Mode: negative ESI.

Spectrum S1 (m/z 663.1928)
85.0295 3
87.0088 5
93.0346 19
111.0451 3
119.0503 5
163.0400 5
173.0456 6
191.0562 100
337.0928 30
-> Ion formula probably C31H35O16-. Estimated probability 0.72. CE 27.5.
Peaks: 337.0928 = C16H17O8-; 191.0562 = C7H11O6-; 173.0456 = C7H9O5-; 163.0400 = C9H7O3-; 119.0503 = C8H7O-; 93.0346 = C6H5O-; 87.0088 = C3H3O3-

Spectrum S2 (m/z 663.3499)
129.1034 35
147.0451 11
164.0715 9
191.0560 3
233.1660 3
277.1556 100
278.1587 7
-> No confident match or formula. CE 27.5.

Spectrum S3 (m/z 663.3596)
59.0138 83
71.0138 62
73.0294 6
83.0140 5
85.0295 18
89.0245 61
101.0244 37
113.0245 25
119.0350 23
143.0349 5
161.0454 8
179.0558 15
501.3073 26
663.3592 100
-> The ion is C32H55O14-. Estimated probability 1.00. CE 27.5.
Peaks: 663.3592 = precursor; 501.3073 = C26H45O9-; 179.0558 = C6H11O6-; 161.0454 = C6H9O5-; 143.0349 = C6H7O4-; 119.0350 = C4H7O4-; 113.0245 = C5H5O3-; 101.0244 = C4H5O3-; 89.0245 = C3H5O3-; 85.0295 = C4H5O2-; 83.0140 = C4H3O2-; 73.0294 = C3H5O2-; 71.0138 = C3H3O2-; 59.0138 = C2H3O2-

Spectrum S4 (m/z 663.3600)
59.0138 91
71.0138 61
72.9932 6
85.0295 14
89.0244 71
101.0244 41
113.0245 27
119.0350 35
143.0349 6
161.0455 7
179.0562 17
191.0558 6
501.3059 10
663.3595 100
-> The ion is C32H55O14-. Estimated probability 1.00. CE 27.5.
Peaks: 663.3595 = precursor; 191.0558 = C7H11O6-; 179.0562 = C6H11O6-; 161.0455 = C6H9O5-; 143.0349 = C6H7O4-; 119.0350 = C4H7O4-; 113.0245 = C5H5O3-; 101.0244 = C4H5O3-; 89.0244 = C3H5O3-; 85.0295 = C4H5O2-; 72.9932 = C2HO3-; 71.0138 = C3H3O2-; 59.0138 = C2H3O2-

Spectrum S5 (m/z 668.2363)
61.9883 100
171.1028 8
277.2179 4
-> Unassigned. CE 27.5.

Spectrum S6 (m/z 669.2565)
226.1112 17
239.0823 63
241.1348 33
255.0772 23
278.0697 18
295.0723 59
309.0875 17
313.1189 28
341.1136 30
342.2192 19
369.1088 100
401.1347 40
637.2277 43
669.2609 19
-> Unassigned. CE 27.5.

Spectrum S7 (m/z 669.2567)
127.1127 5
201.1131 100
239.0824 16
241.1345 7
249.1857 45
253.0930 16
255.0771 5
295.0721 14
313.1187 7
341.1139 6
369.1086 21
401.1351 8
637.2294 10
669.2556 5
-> Formula C35H33F3N8O3 ([M-H]-), rings plus double bonds: 22. No structure assigned. CE 27.5.
Peaks: 669.2556 = precursor; 637.2294 = C34H28F3N8O2- (loss of CH4O); 295.0721 = C9H8FN8O3-; 253.0930 = C8H12F3N4O2-; 127.1127 = C8H15O-

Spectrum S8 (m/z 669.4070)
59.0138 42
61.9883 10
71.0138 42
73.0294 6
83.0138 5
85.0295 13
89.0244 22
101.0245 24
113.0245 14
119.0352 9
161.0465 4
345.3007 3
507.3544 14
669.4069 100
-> The ion is C32H61O14-. Estimated probability 0.97. CE 27.5.
Peaks: 669.4069 = precursor; 507.3544 = C26H51O9-; 161.0465 = C6H9O5-; 119.0352 = C4H7O4-; 113.0245 = C5H5O3-; 101.0245 = C4H5O3-; 89.0244 = C3H5O3-; 85.0295 = C4H5O2-; 83.0138 = C4H3O2-; 73.0294 = C3H5O2-; 71.0138 = C3H3O2-; 59.0138 = C2H3O2-

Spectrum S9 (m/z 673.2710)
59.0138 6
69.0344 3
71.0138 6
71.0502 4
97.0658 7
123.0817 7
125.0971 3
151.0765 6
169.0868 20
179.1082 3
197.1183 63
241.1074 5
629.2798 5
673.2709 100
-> Ion C31H45O16-, likely [M-H]- of C31H46O16; structure open. Estimated probability 0.99. CE 27.5.
Peaks: 673.2709 = precursor; 197.1183 = C11H17O3-; 179.1082 = C11H15O2-; 169.0868 = C9H13O3-; 151.0765 = C9H11O2-; 125.0971 = C8H13O-; 123.0817 = C8H11O-; 97.0658 = C6H9O-; 71.0502 = C4H7O-; 71.0138 = C3H3O2-; 69.0344 = C4H5O-; 59.0138 = C2H3O2-

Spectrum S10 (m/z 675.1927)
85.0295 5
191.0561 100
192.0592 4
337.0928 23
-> The ion is C32H35O16-. Estimated probability 0.99. CE 27.5.
Peaks: 337.0928 = C16H17O8-; 191.0561 = C7H11O6-; 85.0295 = C4H5O2-

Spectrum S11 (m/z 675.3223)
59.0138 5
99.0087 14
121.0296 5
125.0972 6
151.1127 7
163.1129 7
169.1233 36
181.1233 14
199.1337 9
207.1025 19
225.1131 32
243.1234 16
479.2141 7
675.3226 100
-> The ion is C32H51O15-. Estimated probability 0.98. CE 27.5.
Peaks: 675.3226 = precursor; 479.2141 = C21H35O12-; 225.1131 = C12H17O4-; 207.1025 = C12H15O3-; 199.1337 = C11H19O3-; 181.1233 = C11H17O2-; 169.1233 = C10H17O2-; 163.1129 = C11H15O-; 151.1127 = C10H15O-; 125.0972 = C8H13O-; 121.0296 = C7H5O2-; 99.0087 = C4H3O3-; 59.0138 = C2H3O2-

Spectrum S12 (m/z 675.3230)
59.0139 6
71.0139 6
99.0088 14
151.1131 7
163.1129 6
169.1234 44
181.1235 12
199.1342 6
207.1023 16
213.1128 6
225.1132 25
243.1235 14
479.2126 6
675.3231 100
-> Ion C32H51O15-, likely [M-H]- of C32H52O15; structure open. Estimated probability 0.95. CE 27.5.
Peaks: 675.3231 = precursor; 225.1132 = C12H17O4-; 207.1023 = C12H15O3-; 199.1342 = C11H19O3-; 181.1235 = C11H17O2-; 169.1234 = C10H17O2-; 163.1129 = C11H15O-; 151.1131 = C10H15O-; 99.0088 = C4H3O3-; 71.0139 = C3H3O2-; 59.0139 = C2H3O2-

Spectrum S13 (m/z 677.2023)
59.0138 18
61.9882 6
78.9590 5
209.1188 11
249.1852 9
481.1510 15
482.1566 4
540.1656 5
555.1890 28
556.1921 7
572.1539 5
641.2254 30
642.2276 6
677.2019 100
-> No confident match or formula. CE 27.5.

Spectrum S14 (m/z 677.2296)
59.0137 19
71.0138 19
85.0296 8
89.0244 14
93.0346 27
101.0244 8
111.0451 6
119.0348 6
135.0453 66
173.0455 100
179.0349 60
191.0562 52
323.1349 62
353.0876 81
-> Formula C29H42O18 ([M-H]-), rings plus double bonds: 9. No structure assigned. CE 27.5.
Peaks: 353.0876 = C16H17O9-; 323.1349 = C13H23O9-; 191.0562 = C7H11O6-; 179.0349 = C9H7O4-; 173.0455 = C7H9O5-; 135.0453 = C8H7O2-; 119.0348 = C4H7O4-; 111.0451 = C6H7O2-; 101.0244 = C4H5O3-; 93.0346 = C6H5O-; 89.0244 = C3H5O3-; 85.0296 = C4H5O2-; 71.0138 = C3H3O2-; 59.0137 = C2H3O2-

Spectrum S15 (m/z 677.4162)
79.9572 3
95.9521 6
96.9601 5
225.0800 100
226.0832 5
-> Unassigned. CE 27.5.

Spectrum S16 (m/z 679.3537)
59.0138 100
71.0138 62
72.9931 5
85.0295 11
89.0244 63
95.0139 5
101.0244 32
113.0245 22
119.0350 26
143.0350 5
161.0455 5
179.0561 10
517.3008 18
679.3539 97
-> Ion C32H55O15-, likely [M-H]- of C32H56O15; structure open. Estimated probability 0.94. CE 27.5.
Peaks: 679.3539 = precursor; 179.0561 = C6H11O6-; 161.0455 = C6H9O5-; 143.0350 = C6H7O4-; 119.0350 = C4H7O4-; 113.0245 = C5H5O3-; 101.0244 = C4H5O3-; 95.0139 = C5H3O2-; 89.0244 = C3H5O3-; 85.0295 = C4H5O2-; 72.9931 = C2HO3-; 71.0138 = C3H3O2-; 59.0138 = C2H3O2-

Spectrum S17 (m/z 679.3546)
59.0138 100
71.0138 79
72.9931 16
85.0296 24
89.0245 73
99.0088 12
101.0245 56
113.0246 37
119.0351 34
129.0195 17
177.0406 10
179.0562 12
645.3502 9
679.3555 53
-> The ion is C32H55O15-. Estimated probability 0.97. CE 27.5.
Peaks: 679.3555 = precursor; 179.0562 = C6H11O6-; 177.0406 = C6H9O6-; 129.0195 = C5H5O4-; 119.0351 = C4H7O4-; 113.0246 = C5H5O3-; 101.0245 = C4H5O3-; 99.0088 = C4H3O3-; 89.0245 = C3H5O3-; 85.0296 = C4H5O2-; 72.9931 = C2HO3-; 71.0138 = C3H3O2-; 59.0138 = C2H3O2-

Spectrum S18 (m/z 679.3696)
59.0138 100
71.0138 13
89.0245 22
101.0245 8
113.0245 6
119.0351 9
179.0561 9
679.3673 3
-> Ion C36H55O12-, likely [M-H]- of C36H56O12; structure open. Estimated probability 0.79. CE 27.5.
Chance of each structure for C36H56O12 [M-H]-: Tenuifolin, CC1(C)CCC2(C(=O)O)CCC3(CO)C(=CCC4C5(C)CC(O)C(OC6OC(CO)C(O)C(O)C6O)C(C)(C(=O)O)C5CCC43C)C2C1 (0.15); CC1(C)CCC2(C(=O)O)CCC3(C)C(=CCC4C3(C)CCC3(O)C4(CO)CCC(OC4OC(CO)C(O)C(O)C4O)C3(C)C(=O)O)C2C1 (0.05); CC1(C)CCC2(C(=O)OC3OC(CO)C(O)C(O)C3O)CCC3(C)C(=CCC4C5(C)CC(O)C(O)C(C)(C(=O)O)C5CCC43C)C2C1O (0.05); not listed (0.75)
Peaks: 679.3673 = precursor; 179.0561 = C6H11O6-; 119.0351 = C4H7O4-; 113.0245 = C5H5O3-; 101.0245 = C4H5O3-; 89.0245 = C3H5O3-; 71.0138 = C3H3O2-; 59.0138 = C2H3O2-

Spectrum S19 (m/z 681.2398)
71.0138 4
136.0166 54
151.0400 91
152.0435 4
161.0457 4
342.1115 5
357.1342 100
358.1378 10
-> Ion C32H41O16-, likely [M-H]- of C32H42O16; structure open. Estimated probability 0.99. CE 27.5.
Chance of each structure for C32H42O16 [M-H]-: Pinoresinol diglucoside, COc1cc(C2OCC3C(c4ccc(OC5OC(CO)C(O)C(O)C5O)c(OC)c4)OCC23)ccc1OC1OC(CO)C(O)C(O)C1O (0.20); COc1cc(C2OCC3C(c4ccc(OC5OC(CO)C(O)C(O)C5OC5OC(CO)C(O)C(O)C5O)c(OC)c4)OCC23)ccc1O (0.11); not listed (0.69)
Peaks: 357.1342 = C20H21O6-; 161.0457 = C6H9O5-; 151.0400 = C8H7O3-; 136.0166 = C7H4O3-•

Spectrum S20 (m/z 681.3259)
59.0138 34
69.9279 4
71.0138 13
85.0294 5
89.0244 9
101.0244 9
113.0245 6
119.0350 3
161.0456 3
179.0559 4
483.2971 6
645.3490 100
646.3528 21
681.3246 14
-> Level 3: related to the [M+Cl]- ion of Steviolbioside, C=C1CC23CCC4C(C)(C(=O)O)CCCC4(C)C2CCC1(OC1OC(CO)C(O)C(O)C1OC1OC(CO)C(O)C(O)C1O)C3, with +H4 (+4.0313 Da). 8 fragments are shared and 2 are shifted. That gives C32H54O13 ([M+Cl]-). Treat the relationship as a lead only. CE 27.5.
Peaks: 681.3246 = precursor; 645.3490 = C32H53O13- (loss of HCl); 483.2971 = C26H43O8-; 113.0245 = C5H5O3-; 101.0244 = C4H5O3-; 89.0244 = C3H5O3-; 85.0294 = C4H5O2-; 71.0138 = C3H3O2-; 59.0138 = C2H3O2-

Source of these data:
Organism listed for the study: Lycium chinense
Instrument: Q Exactive
Project: Reference metabolome of Lycium chinense, several tissues, redundant spectra removed
